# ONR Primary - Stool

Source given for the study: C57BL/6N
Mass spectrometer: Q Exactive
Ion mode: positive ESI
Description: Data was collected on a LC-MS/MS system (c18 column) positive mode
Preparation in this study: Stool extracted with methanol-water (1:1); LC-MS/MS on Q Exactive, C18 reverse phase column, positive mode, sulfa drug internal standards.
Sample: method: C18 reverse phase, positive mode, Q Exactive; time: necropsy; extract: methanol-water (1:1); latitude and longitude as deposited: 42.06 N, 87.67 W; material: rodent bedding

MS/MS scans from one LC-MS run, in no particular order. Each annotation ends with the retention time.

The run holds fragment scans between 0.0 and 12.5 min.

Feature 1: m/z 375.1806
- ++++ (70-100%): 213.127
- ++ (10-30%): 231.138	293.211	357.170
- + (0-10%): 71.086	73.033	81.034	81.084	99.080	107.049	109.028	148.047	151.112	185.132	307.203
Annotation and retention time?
The ion is C21H27O6+. Retention time: 5.07 min.
Peak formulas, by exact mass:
357.170 = C21H25O5+
231.138 = C15H19O2+
213.127 = C15H17O+
185.132 = C14H17+
151.112 = C10H15O+
109.028 = C6H5O2+
107.049 = C7H7O+
99.080 = C6H11O+
81.034 = C5H5O+
71.086 = C5H11+

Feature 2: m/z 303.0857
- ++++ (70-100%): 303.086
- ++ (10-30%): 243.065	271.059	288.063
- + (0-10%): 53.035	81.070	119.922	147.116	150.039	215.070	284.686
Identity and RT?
Likely formula C16H14O6 ([M+H]+, ion C16H15O6+). Retention time: 5.22 min.
Peak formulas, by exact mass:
303.086 = precursor
288.063 = C15H12O6+•
271.059 = C15H11O5+
243.065 = C14H11O4+
215.070 = C13H11O3+
81.070 = C6H9+

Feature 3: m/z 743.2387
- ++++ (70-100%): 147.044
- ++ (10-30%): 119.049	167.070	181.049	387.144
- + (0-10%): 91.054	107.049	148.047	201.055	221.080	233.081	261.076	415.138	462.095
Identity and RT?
Formula only (level 4): C33H42O19, [M+H]+. Retention time: 5.04 min.
Peak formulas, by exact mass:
415.138 = C22H23O8+
387.144 = C21H23O7+
261.076 = C14H13O5+
233.081 = C13H13O4+
221.080 = C12H13O4+
201.055 = C12H9O3+
181.049 = C9H9O4+
167.070 = C9H11O3+
147.044 = C9H7O2+
119.049 = C8H7O+
107.049 = C7H7O+

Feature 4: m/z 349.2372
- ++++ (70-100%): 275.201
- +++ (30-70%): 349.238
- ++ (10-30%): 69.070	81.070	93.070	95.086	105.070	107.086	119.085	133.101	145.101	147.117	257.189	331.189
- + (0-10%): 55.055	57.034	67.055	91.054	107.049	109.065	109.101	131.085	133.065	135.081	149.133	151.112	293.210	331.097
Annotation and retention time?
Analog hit: FA 18:2;O3 | [M+H-2H2O]+ | delta +56.0262 | +C3H4O. Ion formula C21H33O4+. Treat the relationship as a lead only. Retention time: 5.40 min.
Peak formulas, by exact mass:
349.238 = precursor
275.201 = C18H27O2+
257.189 = C18H25O+
151.112 = C10H15O+
149.133 = C11H17+
147.117 = C11H15+
145.101 = C11H13+
135.081 = C9H11O+
133.101 = C10H13+
131.085 = C10H11+
119.085 = C9H11+
109.101 = C8H13+
109.065 = C7H9O+
107.086 = C8H11+
107.049 = C7H7O+
105.070 = C8H9+
95.086 = C7H11+
93.070 = C7H9+
91.054 = C7H7+
81.070 = C6H9+
69.070 = C5H9+
67.055 = C5H7+
55.055 = C4H7+

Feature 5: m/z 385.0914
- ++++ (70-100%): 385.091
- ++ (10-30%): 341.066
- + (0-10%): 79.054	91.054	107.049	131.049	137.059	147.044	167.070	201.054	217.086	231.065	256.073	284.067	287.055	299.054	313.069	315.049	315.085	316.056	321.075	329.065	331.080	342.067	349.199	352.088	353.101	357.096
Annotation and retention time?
Tentative composition C20H17O8+. Retention time: 4.95 min.
Peak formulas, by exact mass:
385.091 = precursor
357.096 = C19H17O7+
341.066 = C18H13O7+
331.080 = C17H15O7+
329.065 = C17H13O7+
321.075 = C19H13O5+
315.085 = C17H15O6+
315.049 = C16H11O7+
299.054 = C16H11O6+
287.055 = C15H11O6+
284.067 = C16H12O5+•
256.073 = C15H12O4+•
231.065 = C13H11O4+
217.086 = C13H13O3+
201.054 = C12H9O3+
167.070 = C9H11O3+
147.044 = C9H7O2+
137.059 = C8H9O2+
131.049 = C9H7O+
107.049 = C7H7O+
91.054 = C7H7+
79.054 = C6H7+
Ranked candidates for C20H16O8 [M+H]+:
COc1cc(O)c2c(=O)c3c(OC)cc4c(c3oc2c1OC)C1C=COC1O4, p=0.11
other, p=0.89

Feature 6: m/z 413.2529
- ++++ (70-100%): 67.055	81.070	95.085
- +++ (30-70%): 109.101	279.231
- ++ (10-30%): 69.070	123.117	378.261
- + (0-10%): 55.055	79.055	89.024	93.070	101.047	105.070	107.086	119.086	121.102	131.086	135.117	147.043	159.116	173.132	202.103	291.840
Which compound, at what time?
Likely formula C22H36O7 ([M+H]+, ion C22H37O7+). Retention time: 5.32 min.
Peak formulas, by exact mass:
279.231 = C18H31O2+
173.132 = C13H17+
159.116 = C12H15+
147.043 = C9H7O2+
135.117 = C10H15+
131.086 = C10H11+
123.117 = C9H15+
121.102 = C9H13+
119.086 = C9H11+
109.101 = C8H13+
107.086 = C8H11+
105.070 = C8H9+
95.085 = C7H11+
93.070 = C7H9+
89.024 = C3H5O3+
81.070 = C6H9+
79.055 = C6H7+
69.070 = C5H9+
67.055 = C5H7+
55.055 = C4H7+

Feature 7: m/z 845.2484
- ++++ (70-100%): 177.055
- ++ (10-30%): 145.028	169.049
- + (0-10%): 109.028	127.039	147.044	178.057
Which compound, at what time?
The ion is C40H45O20+. Likely class: Carboxylic acids and derivatives. Retention time: 4.82 min.
Peak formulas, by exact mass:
177.055 = C10H9O3+
169.049 = C8H9O4+
147.044 = C9H7O2+
145.028 = C9H5O2+
109.028 = C6H5O2+

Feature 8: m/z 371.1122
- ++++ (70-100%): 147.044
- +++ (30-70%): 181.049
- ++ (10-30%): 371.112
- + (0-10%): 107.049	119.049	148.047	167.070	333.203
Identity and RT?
Tentative composition C20H19O7+. Retention time: 4.97 min.
Peak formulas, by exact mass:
371.112 = precursor
181.049 = C9H9O4+
167.070 = C9H11O3+
147.044 = C9H7O2+
119.049 = C8H7O+

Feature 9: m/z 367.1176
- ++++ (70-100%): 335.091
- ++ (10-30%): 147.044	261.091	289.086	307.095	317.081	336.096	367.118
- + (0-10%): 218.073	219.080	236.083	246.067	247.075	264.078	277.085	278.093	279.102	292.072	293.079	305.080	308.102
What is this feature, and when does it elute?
The ion is C21H19O6+. Retention time: 5.21 min.
Peak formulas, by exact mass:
367.118 = precursor
335.091 = C20H15O5+
317.081 = C20H13O4+
307.095 = C19H15O4+
289.086 = C19H13O3+
261.091 = C18H13O2+
247.075 = C17H11O2+
147.044 = C9H7O2+

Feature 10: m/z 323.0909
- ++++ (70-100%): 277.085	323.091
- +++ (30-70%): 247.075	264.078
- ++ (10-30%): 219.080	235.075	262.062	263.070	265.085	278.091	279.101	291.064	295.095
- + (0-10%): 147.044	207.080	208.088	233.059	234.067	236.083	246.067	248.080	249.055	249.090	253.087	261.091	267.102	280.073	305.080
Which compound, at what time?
Likely formula C19H14O5 ([M+H]+, ion C19H15O5+). Retention time: 5.49 min.
Peak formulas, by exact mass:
323.091 = precursor
305.080 = C19H13O4+
291.064 = C18H11O4+
279.101 = C18H15O3+
277.085 = C18H13O3+
267.102 = C17H15O3+
265.085 = C17H13O3+
264.078 = C17H12O3+•
263.070 = C17H11O3+
262.062 = C17H10O3+•
261.091 = C18H13O2+
253.087 = C16H13O3+
249.055 = C16H9O3+
247.075 = C17H11O2+
236.083 = C16H12O2+•
235.075 = C16H11O2+
233.059 = C16H9O2+
219.080 = C16H11O+
207.080 = C15H11O+

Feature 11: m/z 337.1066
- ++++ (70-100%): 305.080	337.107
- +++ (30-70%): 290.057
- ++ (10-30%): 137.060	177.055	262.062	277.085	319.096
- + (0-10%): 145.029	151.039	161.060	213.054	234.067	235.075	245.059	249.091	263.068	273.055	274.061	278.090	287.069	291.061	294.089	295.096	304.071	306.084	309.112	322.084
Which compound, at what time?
The ion is C20H17O5+. Retention time: 4.73 min.
Peak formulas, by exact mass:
337.107 = precursor
319.096 = C20H15O4+
309.112 = C19H17O4+
305.080 = C19H13O4+
295.096 = C18H15O4+
290.057 = C18H10O4+•
287.069 = C19H11O3+
277.085 = C18H13O3+
262.062 = C17H10O3+•
249.091 = C17H13O2+
235.075 = C16H11O2+
213.054 = C13H9O3+
177.055 = C10H9O3+
161.060 = C10H9O2+
151.039 = C8H7O3+
145.029 = C9H5O2+
137.060 = C8H9O2+

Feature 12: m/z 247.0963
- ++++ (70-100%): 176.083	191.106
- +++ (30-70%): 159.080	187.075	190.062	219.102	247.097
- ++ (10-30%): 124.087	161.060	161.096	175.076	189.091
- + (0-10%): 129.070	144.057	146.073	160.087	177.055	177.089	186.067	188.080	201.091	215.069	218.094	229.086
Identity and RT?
The ion is C14H15O4+. Retention time: 5.51 min.
Peak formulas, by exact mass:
247.097 = precursor
229.086 = C14H13O3+
219.102 = C13H15O3+
191.106 = C12H15O2+
190.062 = C11H10O3+•
189.091 = C12H13O2+
187.075 = C12H11O2+
177.055 = C10H9O3+
176.083 = C11H12O2+•
175.076 = C11H11O2+
161.096 = C11H13O+
161.060 = C10H9O2+
159.080 = C11H11O+
129.070 = C10H9+

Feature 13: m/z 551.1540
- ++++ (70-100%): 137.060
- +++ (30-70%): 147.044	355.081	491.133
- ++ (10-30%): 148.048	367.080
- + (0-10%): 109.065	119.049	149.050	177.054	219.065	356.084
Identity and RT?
Likely formula C29H26O11 ([M+H]+, ion C29H27O11+). Retention time: 4.71 min.
Peak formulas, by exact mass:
491.133 = C27H23O9+
355.081 = C19H15O7+
177.054 = C10H9O3+
147.044 = C9H7O2+
137.060 = C8H9O2+
119.049 = C8H7O+
109.065 = C7H9O+

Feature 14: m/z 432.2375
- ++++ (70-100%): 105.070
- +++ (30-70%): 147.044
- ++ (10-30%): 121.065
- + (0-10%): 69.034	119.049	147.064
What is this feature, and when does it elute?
Likely formula C24H30O6 ([M+NH4]+, ion C24H34NO6+). Retention time: 5.10 min.
Peak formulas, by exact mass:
147.044 = C9H7O2+
121.065 = C8H9O+
119.049 = C8H7O+
105.070 = C8H9+
69.034 = C4H5O+

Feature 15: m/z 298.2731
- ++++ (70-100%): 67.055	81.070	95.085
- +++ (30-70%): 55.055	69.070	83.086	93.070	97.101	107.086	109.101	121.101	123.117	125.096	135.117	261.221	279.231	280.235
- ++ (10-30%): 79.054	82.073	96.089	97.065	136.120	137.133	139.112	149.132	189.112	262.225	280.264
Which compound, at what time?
The ion is C18H36NO2+. Retention time: 5.61 min.
Peak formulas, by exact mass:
280.264 = C18H34NO+
149.132 = C11H17+
139.112 = C9H15O+
137.133 = C10H17+
135.117 = C10H15+
125.096 = C8H13O+
123.117 = C9H15+
121.101 = C9H13+
109.101 = C8H13+
107.086 = C8H11+
97.101 = C7H13+
97.065 = C6H9O+
95.085 = C7H11+
93.070 = C7H9+
83.086 = C6H11+
81.070 = C6H9+
79.054 = C6H7+
69.070 = C5H9+
67.055 = C5H7+
55.055 = C4H7+

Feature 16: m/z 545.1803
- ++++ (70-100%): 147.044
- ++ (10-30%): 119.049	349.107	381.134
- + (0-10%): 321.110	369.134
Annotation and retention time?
The ion is C31H29O9+. Retention time: 5.21 min.
Peak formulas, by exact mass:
381.134 = C22H21O6+
349.107 = C21H17O5+
147.044 = C9H7O2+
119.049 = C8H7O+

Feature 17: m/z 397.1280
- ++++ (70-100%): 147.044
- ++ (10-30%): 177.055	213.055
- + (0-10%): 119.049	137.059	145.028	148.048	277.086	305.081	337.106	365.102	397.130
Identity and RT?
The ion is C22H21O7+. Retention time: 4.70 min.
Peak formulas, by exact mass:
397.130 = precursor
365.102 = C21H17O6+
305.081 = C19H13O4+
213.055 = C13H9O3+
177.055 = C10H9O3+
147.044 = C9H7O2+
145.028 = C9H5O2+
137.059 = C8H9O2+
119.049 = C8H7O+

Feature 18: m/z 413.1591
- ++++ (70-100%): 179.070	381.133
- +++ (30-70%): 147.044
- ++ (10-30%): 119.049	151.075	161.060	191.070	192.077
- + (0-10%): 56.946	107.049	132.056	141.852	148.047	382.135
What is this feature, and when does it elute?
Tentative composition C23H25O7+. Retention time: 4.98 min.
Peak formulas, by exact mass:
381.133 = C22H21O6+
192.077 = C11H12O3+•
191.070 = C11H11O3+
179.070 = C10H11O3+
161.060 = C10H9O2+
151.075 = C9H11O2+
147.044 = C9H7O2+
119.049 = C8H7O+
107.049 = C7H7O+

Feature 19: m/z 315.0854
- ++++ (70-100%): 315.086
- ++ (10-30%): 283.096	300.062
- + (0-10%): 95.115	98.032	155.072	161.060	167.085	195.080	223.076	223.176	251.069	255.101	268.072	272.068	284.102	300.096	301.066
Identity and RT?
Likely formula C17H14O6 ([M+H]+, ion C17H15O6+). Retention time: 5.19 min.
Peak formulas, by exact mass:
315.086 = precursor
300.062 = C16H12O6+•
272.068 = C15H12O5+•
251.069 = C16H11O3+
223.076 = C15H11O2+
195.080 = C14H11O+
161.060 = C10H9O2+

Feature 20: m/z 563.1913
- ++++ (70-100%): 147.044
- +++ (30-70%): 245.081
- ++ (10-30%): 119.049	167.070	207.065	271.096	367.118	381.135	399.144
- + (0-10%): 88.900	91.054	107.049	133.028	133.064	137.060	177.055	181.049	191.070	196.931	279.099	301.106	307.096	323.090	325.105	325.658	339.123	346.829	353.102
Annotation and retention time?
The ion is C31H31O10+. Retention time: 4.66 min.
Peak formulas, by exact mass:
399.144 = C22H23O7+
381.135 = C22H21O6+
367.118 = C21H19O6+
353.102 = C20H17O6+
339.123 = C20H19O5+
307.096 = C19H15O4+
301.106 = C17H17O5+
271.096 = C16H15O4+
245.081 = C14H13O4+
207.065 = C11H11O4+
191.070 = C11H11O3+
181.049 = C9H9O4+
177.055 = C10H9O3+
167.070 = C9H11O3+
147.044 = C9H7O2+
137.060 = C8H9O2+
133.064 = C9H9O+
133.028 = C8H5O2+
119.049 = C8H7O+
107.049 = C7H7O+
91.054 = C7H7+
Ranked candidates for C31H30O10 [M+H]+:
COC(=O)C=Cc1cc(OC)c2c(c1)C(COC(=O)C=Cc1ccc(O)cc1)C(c1cc(OC)c(O)c(OC)c1)O2 (in silico), p=0.08
COc1cc(C=C(C=O)C(=Cc2cc(OC)c(O)c(OC)c2)COC(=O)C=Cc2ccc(O)cc2)cc(OC)c1O (in silico), p=0.06
other, p=0.86

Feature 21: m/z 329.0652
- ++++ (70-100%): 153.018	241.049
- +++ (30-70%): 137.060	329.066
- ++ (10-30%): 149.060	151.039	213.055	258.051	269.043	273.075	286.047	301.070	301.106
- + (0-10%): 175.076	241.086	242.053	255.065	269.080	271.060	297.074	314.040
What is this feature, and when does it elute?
The ion is C17H13O7+. Retention time: 4.72 min.
Peak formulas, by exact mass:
329.066 = precursor
301.070 = C16H13O6+
286.047 = C15H10O6+•
273.075 = C15H13O5+
258.051 = C14H10O5+•
241.049 = C14H9O4+
213.055 = C13H9O3+
153.018 = C7H5O4+
151.039 = C8H7O3+
149.060 = C9H9O2+
